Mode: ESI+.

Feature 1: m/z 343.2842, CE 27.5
major (20 to 50%): m/z 55.0550 [C4H7+], 69.0705 [C5H9+], 79.0548 [C6H7+], 85.0653 [C5H9O+], 91.0546 [C7H7+], 105.0701 [C8H9+], 107.0857 [C8H11+], 109.1015 [C8H13+], 119.0855 [C9H11+], 133.1009 [C10H13+]
dominant (over 50%): m/z 67.0549 [C5H7+], 81.0704 [C6H9+], 93.0702 [C7H9+], 95.0859 [C7H11+]
Result: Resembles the [M+H]+ spectrum of FA 18:1;O2 (m/z 315.2530); the precursor differs by +C2H4. That gives C20H38O4 ([M+H]+). Likely change: C2H4 more (chain two carbons longer, or two methyls). The formula is firmer than the structure.

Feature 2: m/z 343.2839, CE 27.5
major (20 to 50%): m/z 55.0550 [C4H7+], 67.0549 [C5H7+], 69.0705 [C5H9+], 79.0547 [C6H7+], 91.0545 [C7H7+], 105.0702 [C8H9+], 107.0859 [C8H11+], 109.1014 [C8H13+], 119.0857 [C9H11+], 133.1008 [C10H13+], 137.0595 [C8H9O2+]
dominant (over 50%): m/z 81.0704 [C6H9+], 93.0703 [C7H9+], 95.0858 [C7H11+]
Result: Ion C20H39O4+, likely [M+H]+ of C20H38O4; structure open.

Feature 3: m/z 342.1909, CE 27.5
minor (5 to 20%): m/z 105.0701 [C8H9+], 123.0441 [C7H7O2+]
major (20 to 50%): m/z 86.0605 [C4H8NO+], 91.0546 [C7H7+], 122.0601 [C7H8NO+], 133.1012 [C10H13+], 148.0755 [C9H10NO+], 161.0960 [C11H13O+], 264.1589 [C15H22NO3+ (C2H6O3 lost)], 274.1422, 310.1645 [C16H24NO5+ (CH4O lost)]
dominant (over 50%): m/z 193.1221 [C12H17O2+], 246.1484 [C15H20NO2+ (C2H8O4 lost)], 292.1538 [C16H22NO4+ (CH6O2 lost)]
Result: Ion C17H28NO6+, likely [M+H]+ of C17H27NO6; structure open.

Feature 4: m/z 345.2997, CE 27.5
minor (5 to 20%): m/z 133.1009 [C10H13+], 149.1324 [C11H17+]
major (20 to 50%): m/z 55.0551 [C4H7+], 67.0549 [C5H7+], 69.0706 [C5H9+], 79.0548 [C6H7+], 91.0546 [C7H7+], 93.0702 [C7H9+], 105.0700 [C8H9+], 107.0857 [C8H11+], 109.1014 [C8H13+], 121.1013 [C9H13+]
dominant (over 50%): m/z 81.0704 [C6H9+], 95.0859 [C7H11+]
Result: Ion formula C20H41O4+; adduct and structure open.

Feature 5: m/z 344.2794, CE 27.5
major (20 to 50%): m/z 55.0187 [C3H3O+], 55.0551 [C4H7+], 71.0862 [C5H11+], 79.0547 [C6H7+], 83.0860 [C6H11+], 91.0543 [C7H7+], 93.0704 [C7H9+], 95.0859 [C7H11+], 105.0700 [C8H9+], 111.0805 [C7H11O+], 309.2403
dominant (over 50%): m/z 67.0548 [C5H7+], 81.0704 [C6H9+], 277.2158 [C18H29O2+ (CH9NO2 lost)]
Result: Ion formula C19H38NO4+; adduct and structure open.

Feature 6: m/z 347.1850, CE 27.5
trace (up to 5%): m/z 55.0186, 67.0548, 81.0704, 91.0546, 122.0363, 124.0520, 347.1833 [precursor]
minor (5 to 20%): m/z 79.0548 [C6H7+], 103.0545 [C8H7+], 109.0651 [C7H9O+]
dominant (over 50%): m/z 105.0702 [C8H9+], 133.0647 [C9H9O+], 137.0596 [C8H9O2+], 165.0908 [C10H13O2+]
Result: Ion formula C20H27O5+; adduct and structure open.

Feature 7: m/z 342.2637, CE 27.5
major (20 to 50%): m/z 55.0550 [C4H7+], 57.0707 [C4H9+], 79.0548 [C6H7+], 93.0702 [C7H9+], 95.0859 [C7H11+], 275.2004 [C18H27O2+ (CH9NO2 lost)]
dominant (over 50%): m/z 67.0549 [C5H7+], 81.0704 [C6H9+], 91.0547 [C7H7+], 105.0701 [C8H9+], 107.0858 [C8H11+], 109.1014 [C8H13+], 133.1011 [C10H13+], 151.1117 [C10H15O+]
Result: Ion C19H36NO4+, likely [M+NH4]+ of C19H32O4; structure open.

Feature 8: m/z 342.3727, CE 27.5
trace (up to 5%): m/z 58.0658 [C3H8N+], 62.0607 [C2H8NO+], 72.0814 [C4H10N+], 85.1017 [C6H13+], 156.1745 [C10H22N+], 212.2377 [C14H30N+], 230.2473 [C14H32NO+], 324.3620 [C22H46N+ (H2O lost)]
minor (5 to 20%): m/z 57.0707 [C4H9+], 71.0861 [C5H11+], 174.1851 [C10H24NO+]
dominant (over 50%): m/z 342.3723 [precursor]
Result: Ion C22H48NO+, likely [M+H]+ of C22H47NO; structure open.
Chance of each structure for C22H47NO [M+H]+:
CCCCCCCCCCCCN(CCO)CCCCCCCC (in silico), p=0.11
none of these, p=0.89

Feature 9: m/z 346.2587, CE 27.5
major (20 to 50%): m/z 55.0551 [C4H7+], 69.0706 [C5H9+], 91.0547 [C7H7+], 97.0651 [C6H9O+], 105.0702 [C8H9+], 107.0858 [C8H11+], 109.1014 [C8H13+], 265.2155 [C17H29O2+ (CH7NO3 lost)], 311.2211 [C18H31O4+ (H2O + NH3 lost)]
dominant (over 50%): m/z 67.0549 [C5H7+], 79.0548 [C6H7+], 81.0704 [C6H9+], 93.0703 [C7H9+], 95.0860 [C7H11+]
Result: Ion C18H36NO5+, likely [M+NH4]+ of C18H32O5; structure open.

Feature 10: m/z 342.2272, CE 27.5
major (20 to 50%): m/z 55.0187 [C3H3O+], 55.0550 [C4H7+], 67.0549 [C5H7+], 97.0652 [C6H9O+], 107.0858 [C8H11+], 139.1117 [C9H15O+], 167.1064 [C10H15O2+]
dominant (over 50%): m/z 69.0706 [C5H9+], 79.0548 [C6H7+], 81.0704 [C6H9+], 93.0703 [C7H9+], 95.0859 [C7H11+], 121.1013 [C9H13+], 185.1170 [C10H17O3+]
Result: Ion formula C18H32NO5+; adduct and structure open.

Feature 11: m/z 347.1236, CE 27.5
minor (5 to 20%): m/z 55.0187 [C3H3O+], 199.0868 [C12H11N2O+], 213.0659 [C12H9N2O2+], 213.1020 [C13H13N2O+], 227.0813 [C13H11N2O2+], 241.0965 [C14H13N2O2+], 255.1122 [C15H15N2O2+ (C2H4O4 lost)], 269.0914 [C15H13N2O3+ (C2H6O3 lost)], 293.0914 [C17H13N2O3+ (3 H2O lost)]
major (20 to 50%): m/z 255.0762 [C14H11N2O3+ (C3H8O3 lost)], 283.1072 [C16H15N2O3+ (CH2O2 + H2O lost)]
dominant (over 50%): m/z 311.1021 [C17H15N2O4+ (2 H2O lost)], 329.1126 [C17H17N2O5+ (H2O lost)], 347.1232 [precursor]
Result: Ion C17H19N2O6+, likely [M+H]+ of C17H18N2O6; structure open.

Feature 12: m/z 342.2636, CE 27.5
major (20 to 50%): m/z 55.0550 [C4H7+], 69.0705 [C5H9+], 71.0497 [C4H7O+], 79.0547 [C6H7+], 91.0546 [C7H7+], 93.0702 [C7H9+], 95.0859 [C7H11+], 105.0701 [C8H9+], 109.0650 [C7H9O+], 119.0856 [C9H11+], 307.2258 [C19H31O3+ (H2O + NH3 lost)]
dominant (over 50%): m/z 67.0549 [C5H7+], 81.0704 [C6H9+], 275.2000 [C18H27O2+ (CH9NO2 lost)]
Result: Ion formula C19H36NO4+; adduct and structure open.

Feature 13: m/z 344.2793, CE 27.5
major (20 to 50%): m/z 55.0551 [C4H7+], 57.0707 [C4H9+], 67.0549 [C5H7+], 79.0548 [C6H7+], 81.0704 [C6H9+], 91.0547 [C7H7+], 93.0704 [C7H9+], 95.0859 [C7H11+], 107.0493 [C7H7O+], 113.0962 [C7H13O+]
dominant (over 50%): m/z 85.1017 [C6H13+], 165.1272 [C11H17O+], 277.2156 [C18H29O2+ (CH9NO2 lost)], 295.2264 [C18H31O3+ (CH7NO lost)]
Result: Ion formula C19H38NO4+; adduct and structure open.

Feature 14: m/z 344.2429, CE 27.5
major (20 to 50%): m/z 55.0187 [C3H3O+], 55.0551 [C4H7+], 91.0547 [C7H7+], 107.0857 [C8H11+], 167.1066 [C10H15O2+], 263.2000 [C17H27O2+ (CH7NO3 lost)]
dominant (over 50%): m/z 67.0550 [C5H7+], 69.0705 [C5H9+], 79.0548 [C6H7+], 81.0704 [C6H9+], 93.0703 [C7H9+], 95.0859 [C7H11+], 121.1012 [C9H13+], 185.1172 [C10H17O3+]
Result: Ion C18H34NO5+, likely [M+NH4]+ of C18H30O5; structure open.

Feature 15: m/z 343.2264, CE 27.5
major (20 to 50%): m/z 67.0550 [C5H7+], 79.0547 [C6H7+], 81.0705 [C6H9+], 91.0545 [C7H7+], 95.0493 [C6H7O+], 117.0701 [C9H9+], 123.0801 [C8H11O+], 151.0753 [C9H11O2+]
dominant (over 50%): m/z 93.0702 [C7H9+], 95.0859 [C7H11+], 105.0701 [C8H9+], 107.0858 [C8H11+], 145.1011 [C11H13+], 343.2258 [precursor]
Result: Ion formula C22H31O3+; adduct and structure open.

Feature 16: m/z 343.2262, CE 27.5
major (20 to 50%): m/z 55.0551 [C4H7+], 67.0549 [C5H7+], 79.0546 [C6H7+], 81.0703 [C6H9+], 91.0546 [C7H7+], 117.0699 [C9H9+], 119.0856 [C9H11+]
dominant (over 50%): m/z 93.0702 [C7H9+], 95.0495 [C6H7O+], 95.0859 [C7H11+], 105.0701 [C8H9+], 107.0858 [C8H11+], 145.1010 [C11H13+], 343.2260 [precursor]
Result: Ion formula C22H31O3+; adduct and structure open.

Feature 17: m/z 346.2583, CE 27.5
major (20 to 50%): m/z 55.0551 [C4H7+], 71.0862 [C5H11+], 93.0703 [C7H9+], 105.0704 [C8H9+], 107.0856 [C8H11+], 151.1116 [C10H15O+], 211.1320
dominant (over 50%): m/z 67.0549 [C5H7+], 79.0548 [C6H7+], 81.0704 [C6H9+], 91.0547 [C7H7+], 95.0494 [C6H7O+], 95.0857 [C7H11+], 293.2104 [C18H29O3+ (2 H2O + NH3 lost)]
Result: Ion C18H36NO5+, likely [M+NH4]+ of C18H32O5; structure open.

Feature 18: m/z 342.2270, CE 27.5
minor (5 to 20%): m/z 55.0551 [C4H7+], 91.0545 [C7H7+], 105.0701 [C8H9+], 107.0858 [C8H11+], 109.1014 [C8H13+], 121.1013 [C9H13+], 133.1010 [C10H13+], 325.2010 [C18H29O5+ (NH3 lost)]
major (20 to 50%): m/z 67.0550 [C5H7+], 79.0547 [C6H7+], 93.0702 [C7H9+], 95.0859 [C7H11+], 109.0650 [C7H9O+]
dominant (over 50%): m/z 81.0704 [C6H9+]
Result: Ion formula C18H32NO5+; adduct and structure open.

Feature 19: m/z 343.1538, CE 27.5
minor (5 to 20%): m/z 91.0547 [C7H7+], 151.0752 [C9H11O2+], 163.0388 [C9H7O3+], 187.0751 [C12H11O2+], 219.1014 [C13H15O3+], 284.1034 [C17H16O4+•]
major (20 to 50%): m/z 131.0854 [C10H11+], 137.0596 [C8H9O2+], 159.0801 [C11H11O+], 178.0622 [C10H10O3+•], 343.1532 [precursor]
dominant (over 50%): m/z 147.0439 [C9H7O2+], 151.0389 [C8H7O3+], 191.1063 [C12H15O2+]
Result: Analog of Carinatone (C=CCc1cc(OC)c(O)c(C(C)C(=O)c2ccc(OC)c(OC)c2)c1); mass difference -14.0157, -CH2. Formula C20H22O5, [M+H]+. Likely change: one CH2 fewer (demethylated form or lower homolog). The formula is firmer than the structure.

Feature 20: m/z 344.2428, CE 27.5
major (20 to 50%): m/z 55.0550 [C4H7+], 69.0706 [C5H9+], 81.0341 [C5H5O+], 83.0496 [C5H7O+], 93.0701 [C7H9+], 95.0496 [C6H7O+], 95.0858 [C7H11+], 105.0703 [C8H9+], 107.0857 [C8H11+], 119.0856 [C9H11+]
dominant (over 50%): m/z 67.0549 [C5H7+], 79.0547 [C6H7+], 81.0704 [C6H9+], 91.0547 [C7H7+]
Result: Ion C18H34NO5+, likely [M+NH4]+ of C18H30O5; structure open.

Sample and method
Source given for the study: Cycas revoluta
Acquired on: Q Exactive
Title: Reference metabolome of Cycas revoluta, several tissues, redundant spectra removed
